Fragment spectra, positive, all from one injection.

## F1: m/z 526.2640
55.0549;70 <C4H7+>
67.0548;76 <C5H7+>
69.0340;141 <C4H5O+>
69.0704;97 <C5H9+>
79.0546;225 <C6H7+>
81.0338;105 <C5H5O+>
81.0702;283 <C6H9+>
91.0545;150 <C7H7+>
93.0700;990 <C7H9+>
95.0857;136 <C7H11+>
97.0281;70 <C5H5O2+>
103.0543;428 <C8H7+>
105.0700;125 <C8H9+>
107.0855;165 <C8H11+>
119.0854;136 <C9H11+>
121.1010;827 <C9H13+>
123.1167;76 <C9H15+>
131.0488;1000 <C9H7O+>
147.1164;84 <C11H15+>
149.0958;109 <C10H13O+>
163.0749;294 <C10H11O2+>
167.1059;104 <C10H15O2+>
Call: Ion C26H40NO10+, likely [M+NH4]+ of C26H36O10; structure open. Class: Saccharolipids. Energy setting: 27.5.

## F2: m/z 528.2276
53.0392;72 <C4H5+>
55.0186;75 <C3H3O+>
57.0342;82 <C3H5O+>
61.0290;82 <C2H5O2+>
69.0340;391 <C4H5O+>
71.0497;66 <C4H7O+>
73.0288;81 <C3H5O2+>
81.0338;298 <C5H5O+>
85.0287;1000 <C4H5O2+>
87.0079;509 <C3H3O3+>
97.0285;420 <C5H5O2+>
99.0441;144 <C5H7O2+>
105.0183;515 <C3H5O4+>
109.0284;340 <C6H5O2+>
117.0182;37
127.0386;636 <C6H7O3+>
129.0178;34
145.0492;246 <C6H9O4+>
159.0283;126 <C6H7O5+>
213.0385;63 <C9H9O6+>
231.0490;196 <C9H11O7+>
249.0595;98 <C9H13O8+>
Call: Ion C21H38NO14+, likely [M+NH4]+ of C21H34O14; structure open. Energy setting: 27.5.

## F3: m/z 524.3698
57.0706;42 <C4H9+>
60.0814;224 <C3H10N+>
71.0734;82
71.0859;29
86.0967;708 <C5H12N+>
98.9844;43 <H4O4P+>
104.1070;945 <C5H14NO+>
124.9996;399 <C2H6O4P+>
184.0727;1000 <C5H15NO4P+>
341.3035;21
506.3589;75 <C26H53NO6P+>
524.3696;379 <precursor>
Call: Lipid: LPC 18:0 (C26H54NO7P, [M+H]+). Energy setting: 27.5.

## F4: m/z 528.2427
69.0340;119 <C4H5O+>
79.0546;187 <C6H7+>
81.0338;147 <C5H5O+>
81.0702;86 <C6H9+>
85.0287;81 <C4H5O2+>
91.0544;137 <C7H7+>
93.0701;1000 <C7H9+>
97.0285;76 <C5H5O2+>
105.0699;106 <C8H9+>
107.0855;142 <C8H11+>
111.0805;65 <C7H11O+>
119.0853;204 <C9H11+>
121.1010;791 <C9H13+>
131.0487;73 <C9H7O+>
149.0957;136 <C10H13O+>
165.0542;236 <C9H9O3+>
167.1062;141 <C10H15O2+>
177.0540;282 <C10H9O3+>
217.0852;111 <C13H13O3+>
311.1477;66 <C16H23O6+>
313.1435;64
331.1526;170 <C19H23O5+>
Call: Ion C25H38NO11+, likely [M+NH4]+ of C25H34O11; structure open. Energy setting: 27.5.

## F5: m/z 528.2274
53.0393;49 <C4H5+>
55.0186;75 <C3H3O+>
57.0341;80 <C3H5O+>
61.0290;86 <C2H5O2+>
69.0340;406 <C4H5O+>
71.0497;61 <C4H7O+>
73.0289;71 <C3H5O2+>
81.0339;261 <C5H5O+>
85.0287;1000 <C4H5O2+>
87.0080;489 <C3H3O3+>
97.0285;340 <C5H5O2+>
99.0442;117 <C5H7O2+>
105.0183;451 <C3H5O4+>
109.0285;257 <C6H5O2+>
127.0387;551 <C6H7O3+>
145.0492;164 <C6H9O4+>
159.0283;71 <C6H7O5+>
209.1167;47 <C12H17O3+>
231.0491;121 <C9H11O7+>
249.0601;59 <C9H13O8+>
295.1170;89
313.1274;37
Call: Ion C21H38NO14+, likely [M+NH4]+ of C21H34O14; structure open. Energy setting: 27.5.

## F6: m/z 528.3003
55.0549;122 <C4H7+>
57.0342;212 <C3H5O+>
57.0705;257 <C4H9+>
59.0498;63 <C3H7O+>
61.0290;50 <C2H5O2+>
69.0340;196 <C4H5O+>
69.0704;910 <C5H9+>
71.0496;76 <C4H7O+>
71.0860;145 <C5H11+>
73.0289;354 <C3H5O2+>
73.0653;202 <C4H9O+>
83.0859;53 <C6H11+>
85.0288;300 <C4H5O2+>
85.1016;67 <C6H13+>
89.0600;439 <C4H9O2+>
97.0285;268 <C5H5O2+>
111.1168;1000 <C8H15+>
115.0387;134 <C5H7O3+>
127.0389;59 <C6H7O3+>
129.1271;800 <C8H17O+>
199.1688;163 <C12H23O2+>
217.1793;340 <C12H25O3+>
Call: Ion C23H46NO12+, likely [M+NH4]+ of C23H42O12; structure open. Energy setting: 27.5.

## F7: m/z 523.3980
55.0550;123 <C4H7+>
57.0342;252 <C3H5O+>
57.0706;452 <C4H9+>
67.0549;218 <C5H7+>
69.0704;109 <C5H9+>
71.0861;270 <C5H11+>
79.0546;128 <C6H7+>
81.0339;1000 <C5H5O+>
81.0703;230 <C6H9+>
83.0859;207 <C6H11+>
85.1014;130 <C6H13+>
91.0545;204 <C7H7+>
93.0701;102 <C7H9+>
95.0493;256 <C6H7O+>
95.0858;209 <C7H11+>
105.0701;130 <C8H9+>
119.0854;111 <C9H11+>
129.0698;93 <C10H9+>
193.1217;208 <C12H17O2+>
267.1582;560 <C15H23O4+>
313.2727;477 <C19H37O3+>
505.3872;371 <C31H53O5+>
Call: Ion C31H55O6+, likely [M+H]+ of C31H54O6; structure open. Energy setting: 27.5.

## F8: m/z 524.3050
55.0549;59 <C4H7+>
57.0341;110 <C3H5O+>
69.0340;137 <C4H5O+>
69.0703;96 <C5H9+>
73.0288;207 <C3H5O2+>
81.0702;135 <C6H9+>
83.0859;102 <C6H11+>
85.0287;189 <C4H5O2+>
93.0701;133 <C7H9+>
95.0856;295 <C7H11+>
97.0284;161 <C5H5O2+>
99.0805;123 <C6H11O+>
107.0855;349 <C8H11+>
109.1011;70 <C8H13+>
111.0804;81 <C7H11O+>
115.0387;90 <C5H7O3+>
121.1009;613 <C9H13+>
135.1162;120 <C10H15+>
137.1320;72 <C10H17+>
177.1631;1000 <C13H21+>
195.1735;169 <C13H23O+>
213.1841;354 <C13H25O2+>
Call: Ion C24H46NO11+, likely [M+NH4]+ of C24H42O11; structure open. Class: Prenol lipids. Energy setting: 27.5.

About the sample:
Study organism: Nerium oleander
Mass spectrometer: Q Exactive
Study: Reference metabolome of Nerium oleander, several tissues, redundant spectra removed
